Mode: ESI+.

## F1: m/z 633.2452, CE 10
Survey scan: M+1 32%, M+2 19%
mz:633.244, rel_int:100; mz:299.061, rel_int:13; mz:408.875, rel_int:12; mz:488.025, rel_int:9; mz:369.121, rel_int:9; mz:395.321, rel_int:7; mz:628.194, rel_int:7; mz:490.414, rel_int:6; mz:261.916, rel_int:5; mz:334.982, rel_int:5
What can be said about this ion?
Unknown. RT 417 s.

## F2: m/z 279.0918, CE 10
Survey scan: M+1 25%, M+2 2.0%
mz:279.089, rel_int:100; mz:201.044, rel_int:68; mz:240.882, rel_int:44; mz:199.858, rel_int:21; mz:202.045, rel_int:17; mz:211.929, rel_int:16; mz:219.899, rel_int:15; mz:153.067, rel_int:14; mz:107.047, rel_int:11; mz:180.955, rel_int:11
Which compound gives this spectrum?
Not annotated. RT 357 s.

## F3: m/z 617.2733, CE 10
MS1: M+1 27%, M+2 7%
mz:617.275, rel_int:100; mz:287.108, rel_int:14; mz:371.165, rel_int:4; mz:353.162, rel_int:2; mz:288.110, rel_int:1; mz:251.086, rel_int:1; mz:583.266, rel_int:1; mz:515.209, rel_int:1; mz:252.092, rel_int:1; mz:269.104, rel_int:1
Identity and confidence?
Likely formula C27H46O14 ([M+Na]+, ion C27H46NaO14+). Likely class: Saccharolipids. Confidence 0.97. RT 442 s.
Fragment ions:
251.086: C20H11+
287.108: C11H20NaO7+
371.165: C16H28NaO8+
617.275: C27H46NaO14+ precursor

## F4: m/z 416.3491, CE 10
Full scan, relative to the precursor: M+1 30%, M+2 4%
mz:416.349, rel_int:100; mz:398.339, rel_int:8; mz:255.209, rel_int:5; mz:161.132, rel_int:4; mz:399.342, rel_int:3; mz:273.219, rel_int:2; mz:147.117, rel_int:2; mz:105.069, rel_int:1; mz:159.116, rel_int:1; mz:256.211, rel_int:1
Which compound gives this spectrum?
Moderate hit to Tomatidine, CC1CCC2(NC1)OC1CC3C4CCC5CC(O)CCC5(C)C4CCC3(C)C1C2C; C27H45NO2 as [M+H]+. The formula is firmer than the structure. (Steroids and steroid derivatives). RT 301 s.
Fragment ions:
147.117: C11H15+
159.116: C12H15+
161.132: C12H17+
255.209: C19H27+ (loss of C8H19NO2)
273.219: C19H29O+ (loss of C8H17NO)
398.339: C27H44NO+ (loss of H2O)
416.349: C27H46NO2+ precursor

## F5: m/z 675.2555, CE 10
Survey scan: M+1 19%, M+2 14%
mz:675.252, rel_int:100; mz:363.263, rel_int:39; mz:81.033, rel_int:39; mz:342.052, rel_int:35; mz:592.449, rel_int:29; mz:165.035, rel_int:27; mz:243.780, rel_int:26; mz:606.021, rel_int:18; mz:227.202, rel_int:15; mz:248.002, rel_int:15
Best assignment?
No confident match or formula. RT 456 s.

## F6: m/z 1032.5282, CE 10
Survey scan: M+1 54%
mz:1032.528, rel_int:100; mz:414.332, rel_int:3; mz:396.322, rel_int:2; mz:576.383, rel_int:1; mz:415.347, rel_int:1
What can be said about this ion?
The ion is C50H82NO21+. Likely class: Steroids and steroid derivatives. Confidence 0.99. RT 295 s.

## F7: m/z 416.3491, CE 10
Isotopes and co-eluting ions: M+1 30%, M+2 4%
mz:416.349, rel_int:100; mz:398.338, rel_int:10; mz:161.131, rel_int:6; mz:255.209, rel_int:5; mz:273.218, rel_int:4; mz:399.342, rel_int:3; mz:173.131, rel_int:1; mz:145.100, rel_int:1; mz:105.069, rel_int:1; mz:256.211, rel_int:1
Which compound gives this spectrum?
[M+H]+ of C27H45NO2. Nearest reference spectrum Tomatidine, CC1CCC2(NC1)OC1CC3C4CCC5CC(O)CCC5(C)C4CCC3(C)C1C2C; the fit is partial, so an isomer is as likely. (Steroids and steroid derivatives). RT 300 s.
Fragment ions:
145.100: C11H13+
161.131: C12H17+
173.131: C13H17+
255.209: C19H27+ (loss of C8H19NO2)
273.218: C19H29O+ (loss of C8H17NO)
398.338: C27H44NO+ (loss of H2O)
416.349: C27H46NO2+ precursor

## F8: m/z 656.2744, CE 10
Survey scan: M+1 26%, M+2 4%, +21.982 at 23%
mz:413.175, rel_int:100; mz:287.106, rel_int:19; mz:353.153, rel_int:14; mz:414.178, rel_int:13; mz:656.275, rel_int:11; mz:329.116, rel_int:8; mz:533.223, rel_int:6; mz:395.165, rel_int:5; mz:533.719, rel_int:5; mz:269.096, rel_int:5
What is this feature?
Unassigned. RT 452 s.

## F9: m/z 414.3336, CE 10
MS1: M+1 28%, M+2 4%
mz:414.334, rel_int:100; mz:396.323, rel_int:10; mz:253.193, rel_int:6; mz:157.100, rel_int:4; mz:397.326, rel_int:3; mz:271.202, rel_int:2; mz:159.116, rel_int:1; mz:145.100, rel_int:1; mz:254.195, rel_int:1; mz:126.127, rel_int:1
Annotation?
C27H43NO2, [M+H]+: Solasodine or an isomer (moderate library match). CC1CCC2(NC1)OC1CC3C4CC=C5CC(O)CCC5(C)C4CCC3(C)C1C2C. (Lipids and lipid-like molecules > Steroids and steroid derivatives). RT 293 s.
Fragment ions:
126.127: C8H16N+
157.100: C12H13+
159.116: C12H15+
253.193: C19H25+ (loss of C8H19NO2)
396.323: C27H42NO+ (loss of H2O)
414.334: C27H44NO2+ precursor

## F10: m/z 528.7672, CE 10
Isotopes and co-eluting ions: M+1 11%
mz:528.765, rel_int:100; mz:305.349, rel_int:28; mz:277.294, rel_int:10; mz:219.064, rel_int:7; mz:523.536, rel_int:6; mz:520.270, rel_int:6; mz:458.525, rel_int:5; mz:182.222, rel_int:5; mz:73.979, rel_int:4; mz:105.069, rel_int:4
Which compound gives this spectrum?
Unknown. RT 347 s.

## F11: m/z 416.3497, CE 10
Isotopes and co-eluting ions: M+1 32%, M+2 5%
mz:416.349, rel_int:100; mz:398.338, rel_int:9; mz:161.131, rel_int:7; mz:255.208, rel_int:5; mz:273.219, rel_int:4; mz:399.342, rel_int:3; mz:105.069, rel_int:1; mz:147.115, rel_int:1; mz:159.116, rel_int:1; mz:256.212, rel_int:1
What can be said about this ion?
[M+H]+ of C27H45NO2. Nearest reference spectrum Tomatidine, C1(C)CCC2(NC1)OC1CC3C4CCC5CC(O)CCC5(C)C4CCC3(C)C1C2C; the fit is partial, so an isomer is as likely. Belongs to Lipids and lipid-like molecules / Steroids and steroid derivatives. RT 299 s.
Fragment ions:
147.115: C11H15+
159.116: C12H15+
161.131: C12H17+
255.208: C19H27+ (loss of C8H19NO2)
273.219: C19H29O+ (loss of C8H17NO)
398.338: C27H44NO+ (loss of H2O)
416.349: C27H46NO2+ precursor

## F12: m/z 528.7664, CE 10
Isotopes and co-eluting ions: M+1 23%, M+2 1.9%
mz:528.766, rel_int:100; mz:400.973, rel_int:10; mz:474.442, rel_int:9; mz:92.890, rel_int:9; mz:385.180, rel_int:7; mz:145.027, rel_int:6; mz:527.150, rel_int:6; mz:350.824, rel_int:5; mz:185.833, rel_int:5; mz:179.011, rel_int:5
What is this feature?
Not annotated. RT 277 s.

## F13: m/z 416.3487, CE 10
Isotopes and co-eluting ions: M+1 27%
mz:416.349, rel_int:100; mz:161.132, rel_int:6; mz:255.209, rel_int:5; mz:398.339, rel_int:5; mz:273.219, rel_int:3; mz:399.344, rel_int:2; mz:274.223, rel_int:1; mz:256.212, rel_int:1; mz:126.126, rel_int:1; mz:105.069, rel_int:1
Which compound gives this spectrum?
Tentative: Tomatidine (C27H45NO2, [M+H]+), CC1CCC2(NC1)OC1CC3C4CCC5CC(O)CCC5(C)C4CCC3(C)C1C2C, or a close isomer. Belongs to Lipids and lipid-like molecules > Steroids and steroid derivatives. RT 302 s.
Fragment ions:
161.132: C12H17+
255.209: C19H27+ (loss of C8H19NO2)
273.219: C19H29O+ (loss of C8H17NO)
398.339: C27H44NO+ (loss of H2O)
416.349: C27H46NO2+ precursor

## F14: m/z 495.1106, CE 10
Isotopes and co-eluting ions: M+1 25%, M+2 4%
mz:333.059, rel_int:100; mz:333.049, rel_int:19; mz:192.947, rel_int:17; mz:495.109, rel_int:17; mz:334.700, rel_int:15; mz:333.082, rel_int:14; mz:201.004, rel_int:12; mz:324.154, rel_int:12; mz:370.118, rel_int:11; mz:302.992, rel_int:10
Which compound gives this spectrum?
The ion is C22H23O13+. Likely class: Flavonoids. Confidence 0.96. RT 282 s.
Fragment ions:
333.059: C16H13O8+ (loss of C6H10O5)
333.082: C13H17O10+ (loss of C9H6O3)
495.109: C22H23O13+ precursor

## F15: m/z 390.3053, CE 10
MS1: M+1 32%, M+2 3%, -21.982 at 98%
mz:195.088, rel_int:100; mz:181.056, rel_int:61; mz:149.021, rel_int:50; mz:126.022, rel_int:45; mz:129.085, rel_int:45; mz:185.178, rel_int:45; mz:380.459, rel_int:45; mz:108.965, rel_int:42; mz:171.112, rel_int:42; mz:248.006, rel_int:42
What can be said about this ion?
Unassigned. RT 287 s.

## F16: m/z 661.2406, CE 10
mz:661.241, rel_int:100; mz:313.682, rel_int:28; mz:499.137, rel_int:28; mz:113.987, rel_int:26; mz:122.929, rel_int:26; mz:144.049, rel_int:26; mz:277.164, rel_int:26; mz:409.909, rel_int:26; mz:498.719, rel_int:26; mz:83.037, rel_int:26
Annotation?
Not annotated. RT 432 s.

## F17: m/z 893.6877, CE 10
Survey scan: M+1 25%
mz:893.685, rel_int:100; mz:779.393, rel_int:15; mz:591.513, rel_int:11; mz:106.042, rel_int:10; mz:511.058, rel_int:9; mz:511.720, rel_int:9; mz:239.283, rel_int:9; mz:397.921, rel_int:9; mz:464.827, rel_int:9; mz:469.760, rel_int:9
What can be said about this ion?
Unknown. RT 434 s.

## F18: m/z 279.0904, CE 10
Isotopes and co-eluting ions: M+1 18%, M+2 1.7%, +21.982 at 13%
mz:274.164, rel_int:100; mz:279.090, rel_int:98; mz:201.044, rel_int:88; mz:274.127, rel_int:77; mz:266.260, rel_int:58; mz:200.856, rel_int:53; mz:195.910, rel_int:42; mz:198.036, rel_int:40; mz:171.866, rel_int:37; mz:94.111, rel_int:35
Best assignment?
No annotation. RT 420 s.

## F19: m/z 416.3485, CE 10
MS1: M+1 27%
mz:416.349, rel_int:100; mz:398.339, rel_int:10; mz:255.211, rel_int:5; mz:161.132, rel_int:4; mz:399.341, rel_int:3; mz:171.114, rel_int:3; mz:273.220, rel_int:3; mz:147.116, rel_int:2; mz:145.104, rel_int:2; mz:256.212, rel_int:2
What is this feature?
The ion is C27H46NO2+. Likely class: Steroids and steroid derivatives. Possibly formed in the source. Confidence 0.97. RT 309 s.
Fragment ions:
147.116: C11H15+
161.132: C12H17+
255.211: C19H27+ (loss of C8H19NO2)
273.220: C19H29O+ (loss of C8H17NO)
398.339: C27H44NO+ (loss of H2O)
416.349: C27H46NO2+ precursor

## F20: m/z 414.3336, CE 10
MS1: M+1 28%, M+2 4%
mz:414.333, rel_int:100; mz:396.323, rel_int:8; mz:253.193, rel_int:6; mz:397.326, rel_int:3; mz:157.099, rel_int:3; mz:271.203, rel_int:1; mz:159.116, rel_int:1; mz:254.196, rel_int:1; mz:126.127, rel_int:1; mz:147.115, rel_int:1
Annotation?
The ion is C27H44NO2+. Likely class: Steroids and steroid derivatives. Possibly formed in the source. Confidence 1.00. RT 294 s.
Fragment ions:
126.127: C8H16N+
159.116: C12H15+
253.193: C19H25+ (loss of C8H19NO2)
271.203: C19H27O+ (loss of C8H17NO)
396.323: C27H42NO+ (loss of H2O)
414.333: C27H44NO2+ precursor

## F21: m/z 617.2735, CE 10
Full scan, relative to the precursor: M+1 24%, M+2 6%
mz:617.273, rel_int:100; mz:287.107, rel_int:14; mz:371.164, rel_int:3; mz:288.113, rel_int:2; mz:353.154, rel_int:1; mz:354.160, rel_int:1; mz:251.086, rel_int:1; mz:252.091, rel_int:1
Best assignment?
Likely formula C27H46O14 ([M+Na]+, ion C27H46NaO14+). Likely class: Saccharolipids. Confidence 0.97. RT 441 s.
Fragment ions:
251.086: C20H11+
353.154: C16H26NaO7+
371.164: C16H28NaO8+
617.273: C27H46NaO14+ precursor

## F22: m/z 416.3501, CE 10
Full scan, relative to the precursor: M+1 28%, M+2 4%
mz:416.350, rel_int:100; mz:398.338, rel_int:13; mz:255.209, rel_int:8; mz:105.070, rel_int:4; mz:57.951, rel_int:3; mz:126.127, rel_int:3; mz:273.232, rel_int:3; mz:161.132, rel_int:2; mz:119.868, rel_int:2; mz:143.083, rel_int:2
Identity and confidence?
The ion is C27H46NO2+. Likely class: Steroids and steroid derivatives. Possibly formed in the source. Confidence 1.00. RT 318 s.
Fragment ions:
105.070: C8H9+
126.127: C8H16N+
161.132: C12H17+
255.209: C19H27+ (loss of C8H19NO2)
398.338: C27H44NO+ (loss of H2O)
416.350: C27H46NO2+ precursor

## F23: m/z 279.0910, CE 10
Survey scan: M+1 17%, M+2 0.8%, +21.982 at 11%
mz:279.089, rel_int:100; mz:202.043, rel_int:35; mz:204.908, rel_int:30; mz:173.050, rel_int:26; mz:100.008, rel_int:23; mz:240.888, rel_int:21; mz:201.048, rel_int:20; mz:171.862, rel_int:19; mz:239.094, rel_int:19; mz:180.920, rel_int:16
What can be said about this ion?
No confident match or formula. RT 417 s.

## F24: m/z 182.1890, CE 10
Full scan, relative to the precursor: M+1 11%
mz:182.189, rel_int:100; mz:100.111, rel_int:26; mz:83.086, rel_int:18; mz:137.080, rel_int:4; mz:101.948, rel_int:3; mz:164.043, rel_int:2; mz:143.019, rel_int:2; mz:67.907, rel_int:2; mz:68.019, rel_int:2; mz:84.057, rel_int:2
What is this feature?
The ion is C12H24N+. Confidence 1.00. RT 269 s.
Fragment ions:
83.086: C6H11+ (loss of C6H13N)
100.111: C6H14N+ (loss of C6H10)
182.189: C12H24N+ precursor

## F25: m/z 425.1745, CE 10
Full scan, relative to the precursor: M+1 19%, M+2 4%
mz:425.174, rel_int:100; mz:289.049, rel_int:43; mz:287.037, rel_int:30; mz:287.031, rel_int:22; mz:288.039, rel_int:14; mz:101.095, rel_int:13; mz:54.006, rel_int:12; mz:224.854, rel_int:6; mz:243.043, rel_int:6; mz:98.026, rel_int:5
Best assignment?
Unknown. RT 365 s.

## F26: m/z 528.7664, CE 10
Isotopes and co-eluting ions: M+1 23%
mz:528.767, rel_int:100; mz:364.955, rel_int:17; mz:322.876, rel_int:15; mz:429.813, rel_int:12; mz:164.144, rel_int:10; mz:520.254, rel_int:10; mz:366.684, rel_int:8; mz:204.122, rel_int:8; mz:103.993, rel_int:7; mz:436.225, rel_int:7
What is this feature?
Not annotated. RT 355 s.

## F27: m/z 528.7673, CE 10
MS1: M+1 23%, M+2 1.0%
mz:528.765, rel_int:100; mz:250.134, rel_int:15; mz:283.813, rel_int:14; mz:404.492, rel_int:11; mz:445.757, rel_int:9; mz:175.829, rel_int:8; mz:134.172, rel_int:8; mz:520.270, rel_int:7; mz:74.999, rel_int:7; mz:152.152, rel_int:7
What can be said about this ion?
Unassigned. RT 351 s.

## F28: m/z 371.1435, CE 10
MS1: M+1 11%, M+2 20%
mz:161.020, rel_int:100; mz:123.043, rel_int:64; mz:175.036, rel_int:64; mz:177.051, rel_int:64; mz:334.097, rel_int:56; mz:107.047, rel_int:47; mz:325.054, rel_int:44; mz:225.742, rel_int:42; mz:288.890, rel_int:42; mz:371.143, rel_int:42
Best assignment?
Unknown. RT 263 s.

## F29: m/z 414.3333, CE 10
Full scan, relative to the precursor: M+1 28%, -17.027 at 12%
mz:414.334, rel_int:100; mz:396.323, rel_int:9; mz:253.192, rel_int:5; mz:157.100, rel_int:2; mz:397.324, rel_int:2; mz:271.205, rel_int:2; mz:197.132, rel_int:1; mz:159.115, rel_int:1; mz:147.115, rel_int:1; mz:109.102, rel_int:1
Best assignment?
The ion is C27H44NO2+. Likely class: Steroids and steroid derivatives. Possibly formed in the source. Confidence 1.00. RT 292 s.
Fragment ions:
109.102: C8H13+
157.100: C12H13+
197.132: C15H17+
253.192: C19H25+ (loss of C8H19NO2)
271.205: C19H27O+ (loss of C8H17NO)
396.323: C27H42NO+ (loss of H2O)
414.334: C27H44NO2+ precursor

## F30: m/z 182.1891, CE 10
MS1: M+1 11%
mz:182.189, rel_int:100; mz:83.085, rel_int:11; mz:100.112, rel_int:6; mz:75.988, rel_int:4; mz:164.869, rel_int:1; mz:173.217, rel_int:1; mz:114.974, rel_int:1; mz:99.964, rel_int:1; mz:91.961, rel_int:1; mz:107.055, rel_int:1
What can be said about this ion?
The ion is C12H24N+. Confidence 1.00. RT 271 s.
Fragment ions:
83.085: C6H11+ (loss of C6H13N)
100.112: C6H14N+ (loss of C6H10)
182.189: C12H24N+ precursor

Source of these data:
Mass spectrometer: Waters SYNAPT G2-S
